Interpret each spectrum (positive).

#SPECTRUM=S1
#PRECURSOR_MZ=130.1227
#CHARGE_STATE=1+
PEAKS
60.045 999 "C2H6NO+ (C5H10 lost)"
71.086 196 "C5H11+ (C2H5NO lost)"
84.045 260
88.112 24
97.008 65
130.123 703 "C7H16NO+ precursor"
Result: C7H16NO+; most likely C7H15NO as [M+H]+. No structure assigned. It comes off at 114 s.
Ranked candidates for C7H15NO [M+H]+: N-(2-methylbutyl)acetamide, CCC(C)CNC(C)=O 11%; N-pentylacetamide, CCCCCNC(C)=O 9%; N-(3-Methylbutyl)acetamide, CC(=O)NCCC(C)C 7%; not listed 73%

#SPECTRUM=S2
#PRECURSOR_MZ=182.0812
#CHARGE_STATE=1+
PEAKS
68.050 54 "C4H6N+ (C5H6O3 lost)"
69.034 69 "C4H5O+ (C5H7NO2 lost)"
69.071 30
80.050 76 "C5H6N+ (C4H6O3 lost)"
80.945 50
87.044 52 "C4H7O2+ (C5H5NO lost)"
94.065 192 "C6H8N+ (C3H4O3 lost)"
98.956 34
108.045 125 "C6H6NO+ (C3H6O2 lost)"
108.081 325 "C7H10N+ (C2H2O3 lost)"
111.023 34
116.966 472
118.065 47 "C8H8N+ (CH2O2 + H2O lost)"
122.060 120 "C7H8NO+ (C2H4O2 lost)"
136.022 61
136.076 999 "C8H10NO+ (CH2O2 lost)"
139.982 598
140.071 170 "C7H10NO2+ (C2H2O lost)"
152.016 49
154.087 247 "C8H12NO2+ (CO lost)"
156.998 85
164.017 510
164.070 360 "C9H10NO2+ (H2O lost)"
176.981 31
182.081 442 "C9H12NO3+ precursor"
Result: The ion is C9H12NO3+. It comes off at 131 s.

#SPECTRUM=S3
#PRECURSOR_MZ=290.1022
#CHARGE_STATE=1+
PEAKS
72.034 26
107.050 35 "C7H7O+ (C8H9NO4 lost)"
121.065 56 "C8H9O+ (C7H7NO4 lost)"
123.044 90 "C7H7O2+ (C8H9NO3 lost)"
147.044 51 "C9H7O2+ (C6H9NO3 lost)"
164.071 598 "C9H10NO2+ (C6H6O3 lost)"
165.054 82 "C9H9O3+ (C6H7NO2 lost)"
174.092 53 "C11H12NO+ (C4H4O4 lost)"
176.070 77 "C10H10NO2+ (C5H6O3 lost)"
177.078 79
178.086 58 "C10H12NO2+ (C5H4O3 lost)"
184.075 39
186.091 99 "C12H12NO+ (C3H4O4 lost)"
188.070 36
190.086 284 "C11H12NO2+ (C4H4O3 lost)"
191.094 46
193.073 35
198.091 71 "C13H12NO+ (C2H4O4 lost)"
200.073 31
200.107 40 "C13H14NO+ (C2H2O4 lost)"
202.086 84 "C12H12NO2+ (C3H4O3 lost)"
212.071 47 "C13H10NO2+ (C2H6O3 lost)"
216.066 125 "C12H10NO3+ (C3H6O2 lost)"
216.103 54 "C13H14NO2+ (C2H2O3 lost)"
226.086 80 "C14H12NO2+ (CH2O2 + H2O lost)"
228.101 32
230.080 38
230.118 35
232.097 123 "C13H14NO3+ (C2H2O2 lost)"
244.097 158 "C14H14NO3+ (CH2O2 lost)"
248.094 59
248.127 36
262.107 176 "C14H16NO4+ (CO lost)"
272.092 108 "C15H14NO4+ (H2O lost)"
290.102 999 "C15H16NO5+ precursor"
Result: The ion is C15H16NO5+. It comes off at 138 s.

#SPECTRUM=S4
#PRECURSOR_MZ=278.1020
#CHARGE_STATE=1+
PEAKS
56.050 157 "C3H6N+"
57.071 164 "C4H9+"
69.034 54 "C4H5O+"
74.024 80 "C2H4NO2+"
75.027 45
84.045 48 "C4H6NO+ (C10H10O4 lost)"
85.065 248 "C5H9O+ (C9H7NO4 lost)"
86.097 72
102.056 61 "C4H8NO2+ (C10H8O3 lost)"
107.049 75 "C7H7O+ (C7H9NO4 lost)"
110.060 64 "C6H8NO+ (C8H8O4 lost)"
114.055 149 "C5H8NO2+ (C9H8O3 lost)"
119.050 269 "C8H7O+ (C6H9NO4 lost)"
121.084 42
130.050 76 "C5H8NO3+ (C9H8O2 lost)"
134.060 69 "C8H8NO+ (C6H8O4 lost)"
136.076 155 "C8H10NO+ (C6H6O4 lost)"
137.079 62
162.056 75 "C9H8NO2+ (C5H8O3 lost)"
166.053 81
168.102 114
186.091 78
190.085 49
192.102 76 "C11H14NO2+ (C3H2O3 lost)"
204.102 99 "C12H14NO2+ (C2H2O3 lost)"
205.142 50
214.086 260 "C13H12NO2+ (CH2O2 + H2O lost)"
214.108 537
218.081 78 "C12H12NO3+ (C2H4O2 lost)"
220.142 143
232.070 48
232.097 999 "C13H14NO3+ (CH2O2 lost)"
242.080 87
260.092 236 "C14H14NO4+ (H2O lost)"
260.118 38
278.103 225 "C14H16NO5+ precursor"
Result: The ion is C14H16NO5+. Likely class: Carboxylic acids and derivatives. It comes off at 127 s.
Ranked candidates for C14H15NO5 [M+H]+: CC1CC(=O)N(C(Cc2ccc(O)cc2)C(=O)O)C1=O 32%; O=C(O)C(Cc1ccc(O)cc1)N1C(=O)CCCC1=O 6%; not listed 62%

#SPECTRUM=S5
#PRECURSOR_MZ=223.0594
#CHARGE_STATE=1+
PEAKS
83.050 29
91.058 24
93.070 21
107.049 23
111.081 28
121.029 88 "C7H5O2+ (C4H6O3 lost)"
121.065 108 "C8H9O+ (C3H2O4 lost)"
135.044 60 "C8H7O2+ (C3H4O3 lost)"
149.060 65 "C9H9O2+ (C2H2O3 lost)"
151.123 63
177.055 107 "C10H9O3+ (CH2O2 lost)"
177.091 22
177.139 328
205.049 999 "C11H9O4+ (H2O lost)"
205.135 109
209.012 22
223.060 448 "C11H11O5+ precursor"
Result: C11H11O5+; most likely C11H10O5 as [M+H]+. No structure assigned. It comes off at 133 s.

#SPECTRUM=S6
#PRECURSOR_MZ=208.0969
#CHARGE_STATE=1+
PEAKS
55.055 50
83.050 21
90.055 27
91.055 51
101.060 46
108.045 88
120.081 999 "C8H10N+ (C3H4O3 lost)"
122.060 43
138.055 28
148.075 21
162.091 115 "C10H12NO+ (CH2O2 lost)"
166.086 193 "C9H12NO2+ (C2H2O lost)"
180.102 65
190.087 27
208.097 117 "C11H14NO3+ precursor"
Result: Level 3: C11H13NO3 | [M+H]+ | N-acetylphenylalanine or isomer | CC(=O)NC(Cc1ccccc1)C(=O)O. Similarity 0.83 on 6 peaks. It comes off at 123 s.

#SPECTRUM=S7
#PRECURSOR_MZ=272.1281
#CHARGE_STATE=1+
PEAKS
74.097 33
211.099 24
224.254 38
226.085 30
226.123 999 "C15H16NO+ (CH2O2 lost)"
226.149 28
254.118 145 "C16H16NO2+ (H2O lost)"
272.128 206 "C16H18NO3+ precursor"
Result: C16H18NO3+; most likely C16H17NO3 as [M+H]+. No structure assigned. It comes off at 110 s.
Ranked candidates for C16H17NO3 [M+H]+: 2-[1-ethyl-6-(4-methylphenyl)-2-oxo-3-pyridinyl]acetic acid, CCn1c(-c2ccc(C)cc2)ccc(CC(=O)O)c1=O 7%; O=C(O)C1(c2ccc3[nH]c4c(c3c2)COCC4)CCC1 3%; not listed 90%

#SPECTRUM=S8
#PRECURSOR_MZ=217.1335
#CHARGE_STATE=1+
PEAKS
70.066 793 "C4H8N+ (C9H9NO lost)"
105.070 105 "C8H9+ (C5H8N2O lost)"
106.066 48 "C7H8N+ (C6H9NO lost)"
111.044 99
115.055 29
120.081 471 "C8H10N+ (C5H7NO lost)"
130.065 25
131.049 27
133.065 27
148.076 58 "C9H10NO+ (C4H7N lost)"
155.070 100
172.112 999 "C12H14N+ (CH3NO lost)"
173.080 84
189.139 37
217.133 335 "C13H17N2O+ precursor"
Result: C13H17N2O+; most likely C13H16N2O as [M+H]+. No structure assigned. It comes off at 133 s.

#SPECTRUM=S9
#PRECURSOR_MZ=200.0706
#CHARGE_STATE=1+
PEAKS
55.018 88 "C3H3O+ (C9H7NO lost)"
74.097 175
75.100 81
86.097 264
89.898 44
100.076 65
115.054 139 "C9H7+ (C3H3NO2 lost)"
117.070 237 "C9H9+ (C3HNO2 lost)"
130.065 64 "C9H8N+ (C3H2O2 lost)"
133.051 42
143.073 292 "C10H9N+•"
144.081 820 "C10H10N+ (C2O2 lost)"
145.064 111 "C10H9O+ (C2HNO lost)"
146.060 56 "C9H8NO+ (C3H2O lost)"
154.065 308 "C11H8N+ (CH2O2 lost)"
155.060 76
155.073 58
157.052 92 "C10H7NO+•"
158.060 79 "C10H8NO+ (C2H2O lost)"
170.060 119 "C11H8NO+ (CH2O lost)"
171.068 164 "C11H9NO+•"
172.076 875 "C11H10NO+ (CO lost)"
182.060 269 "C12H8NO+ (H2O lost)"
194.944 254
200.071 999 "C12H10NO2+ precursor"
Result: The ion is C12H10NO2+. It comes off at 119 s.

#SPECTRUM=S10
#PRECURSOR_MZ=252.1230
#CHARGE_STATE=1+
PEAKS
71.050 21
93.071 33 "C7H9+ (C6H9NO4 lost)"
114.055 39 "C5H8NO2+ (C8H10O2 lost)"
121.065 999 "C8H9O+ (C5H9NO3 lost)"
136.076 156
144.961 20
165.055 75
182.081 49
206.081 21
206.154 29
234.113 137 "C13H16NO3+ (H2O lost)"
234.150 23
252.123 31 "C13H18NO4+ precursor"
Result: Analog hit: 3-hydroxypentanoyl tyramine | CCC(O)CC(=O)NCCc1ccc(O)cc1 | [M+H]+ | delta +13.9793 | +O -H2. Likely C13H17NO4, observed as [M+H]+. The link is tentative. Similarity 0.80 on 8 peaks. It comes off at 113 s.

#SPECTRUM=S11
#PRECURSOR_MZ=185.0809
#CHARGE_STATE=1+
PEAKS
55.018 34
79.055 242 "C6H7+ (C3H6O4 lost)"
81.070 999 "C6H9+ (C3H4O4 lost)"
86.097 56
97.065 115 "C6H9O+ (C3H4O3 lost)"
107.050 48 "C7H7O+ (C2H6O3 lost)"
115.075 41 "C6H11O2+ (C3H2O2 lost)"
125.060 772 "C7H9O2+ (C2H4O2 lost)"
143.070 140 "C7H11O3+ (C2H2O lost)"
Result: C9H13O4+; most likely C9H12O4 as [M+H]+. No structure assigned. It comes off at 113 s.
Ranked candidates for C9H12O4 [M+H]+: COC(=O)C1CCC2CC1C(=O)O2 7%; methyl 2-oxo-2-(2-oxocyclohexyl)acetate, COC(=O)C(=O)C1CCCCC1=O 4%; (3-oxo-2-oxabicyclo[2.2.2]octan-6-yl) acetate, CC(=O)OC1CC2CCC1OC2=O 4%; (7-oxo-6-oxabicyclo[3.2.1]octan-4-yl) acetate, CC(=O)OC1CCC2CC1OC2=O 4%; not listed 81%

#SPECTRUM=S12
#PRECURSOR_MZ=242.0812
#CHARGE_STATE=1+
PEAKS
57.071 20
69.071 25
86.097 20
100.040 31
168.102 25
196.076 747 "C13H10NO+ (CH2O2 lost)"
218.208 141
224.071 999 "C14H10NO2+ (H2O lost)"
224.108 22
242.080 112 "C14H12NO3+ precursor"
Result: C14H12NO3+; most likely C14H11NO3 as [M+H]+. No structure assigned. It comes off at 134 s.
Ranked candidates for C14H11NO3 [M+H]+: 2-(2-formylanilino)benzoic acid, O=Cc1ccccc1Nc1ccccc1C(=O)O 48%; 2-(10H-phenoxazin-1-yl)acetic acid, O=C(O)Cc1cccc2c1Nc1ccccc1O2 3%; not listed 49%

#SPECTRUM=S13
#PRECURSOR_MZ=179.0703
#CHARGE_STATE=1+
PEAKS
59.050 65
79.055 28
80.050 48
91.055 42
95.086 42 "C7H11+ (C3O3 lost)"
103.054 29 "C8H7+ (C2H4O3 lost)"
105.070 266 "C8H9+ (C2H2O3 lost)"
107.050 43 "C7H7O+ (C3H4O2 lost)"
108.045 59
109.065 49 "C7H9O+ (C3H2O2 lost)"
119.049 40 "C8H7O+ (C2H4O2 lost)"
119.085 63
121.066 38
123.044 42 "C7H7O2+ (C3H4O lost)"
123.081 32 "C8H11O+ (C2O2 lost)"
128.118 25
133.065 161 "C9H9O+ (CH2O2 lost)"
133.101 39
137.059 62 "C8H9O2+ (C2H2O lost)"
144.830 25
151.075 33 "C9H11O2+ (CO lost)"
152.071 25
161.060 841 "C10H9O2+ (H2O lost)"
161.096 76
179.070 999 "C10H11O3+ precursor"
Result: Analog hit: 1H-2-benzopyran-1-one, 6,8-dihydroxy-3-methyl- | Cc1cc2cc(O)cc(O)c2c(=O)o1 | [M+H]+ | delta -13.9793 | +H2 -O. Likely C10H10O3, observed as [M+H]+. The scaffold is a hypothesis. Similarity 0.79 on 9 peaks. It comes off at 123 s.

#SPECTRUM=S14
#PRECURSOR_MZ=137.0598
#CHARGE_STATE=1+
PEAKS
53.039 93 "C4H5+ (C4H4O2 lost)"
67.055 76 "C5H7+ (C3H2O2 lost)"
79.055 95 "C6H7+ (C2H2O2 lost)"
80.050 57
81.053 106
81.070 357 "C6H9+ (C2O2 lost)"
91.055 541 "C7H7+ (CH2O2 lost)"
93.070 284 "C7H9+ (CO2 lost)"
95.032 44
95.050 238 "C6H7O+ (C2H2O lost)"
95.086 154
105.034 310 "C7H5O+ (CH4O lost)"
105.041 42
109.065 156 "C7H9O+ (CO lost)"
137.060 999 "C8H9O2+ precursor"
Result: The ion is C8H9O2+. Likely class: Benzene and substituted derivatives. It comes off at 100 s.

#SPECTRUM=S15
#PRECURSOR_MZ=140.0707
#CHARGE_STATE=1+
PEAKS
68.050 37
80.946 73
94.066 999 "C6H8N+ (CH2O2 lost)"
97.029 28
98.956 22
116.966 293
125.023 106
140.070 102 "C7H10NO2+ precursor"
Result: C7H10NO2+; most likely C7H9NO2 as [M+H]+. No structure assigned. It comes off at 102 s.
Ranked candidates for C7H9NO2 [M+H]+: 2-pyrrol-1-ylpropanoic acid, CC(C(=O)O)n1cccc1 12%; not listed 88%

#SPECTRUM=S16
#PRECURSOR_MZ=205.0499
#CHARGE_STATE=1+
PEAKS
91.054 21
103.054 29
121.065 75 "C8H9O+ (C3O3 lost)"
131.049 78 "C9H7O+ (C2H2O3 lost)"
149.060 305 "C9H9O2+ (C2O2 lost)"
177.055 999 "C10H9O3+ (CO lost)"
187.086 39
205.049 165 "C11H9O4+ precursor"
Result: The ion is C11H9O4+. It comes off at 115 s.
Ranked candidates for C11H8O4 [M+H]+: 6-hydroxy-4-methyl-2-oxochromene-8-carbaldehyde, Cc1cc(=O)oc2c(C=O)cc(O)cc12 11%; not listed 89%

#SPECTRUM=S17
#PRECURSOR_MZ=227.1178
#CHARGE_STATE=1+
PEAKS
69.034 114 "C4H5O+ (C10H10N2 lost)"
86.097 47
149.096 23
153.054 98
167.070 139
181.086 42
199.090 32
209.084 29
209.107 999 "C14H13N2+ (H2O lost)"
224.249 24
227.117 257 "C14H15N2O+ precursor"
Result: The ion is C14H15N2O+. It comes off at 130 s.

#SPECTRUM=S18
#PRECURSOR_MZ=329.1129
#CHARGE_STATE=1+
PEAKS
72.081 25
116.071 41 "C5H10NO2+"
206.082 21
207.092 31
219.091 29
237.103 55 "C15H13N2O+ (C2H4O4 lost)"
239.082 50 "C14H11N2O2+ (C3H6O3 lost)"
247.087 56 "C16H11N2O+ (CH6O4 lost)"
249.066 36
261.065 36
262.071 21
265.067 29
265.096 179
275.080 28
283.108 166 "C16H15N2O3+ (CH2O2 lost)"
293.092 587 "C17H13N2O3+ (2 H2O lost)"
297.125 24
301.086 153
311.102 999 "C17H15N2O4+ (H2O lost)"
319.096 75
329.111 102 "C17H17N2O5+ precursor"
Result: C17H17N2O5+; most likely C17H16N2O5 as [M+H]+. No structure assigned. It comes off at 136 s.

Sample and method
The study covers: Botrytis cinerea, Bacillus subtilis
Mass spectrometer: Q Exactive HF
Study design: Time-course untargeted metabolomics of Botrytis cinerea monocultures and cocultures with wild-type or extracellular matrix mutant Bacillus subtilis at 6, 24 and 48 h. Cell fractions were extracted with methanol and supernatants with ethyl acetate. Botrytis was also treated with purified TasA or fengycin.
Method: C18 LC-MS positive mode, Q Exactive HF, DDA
Dataset: Botrytis-Bacillus - Interaction
Tags: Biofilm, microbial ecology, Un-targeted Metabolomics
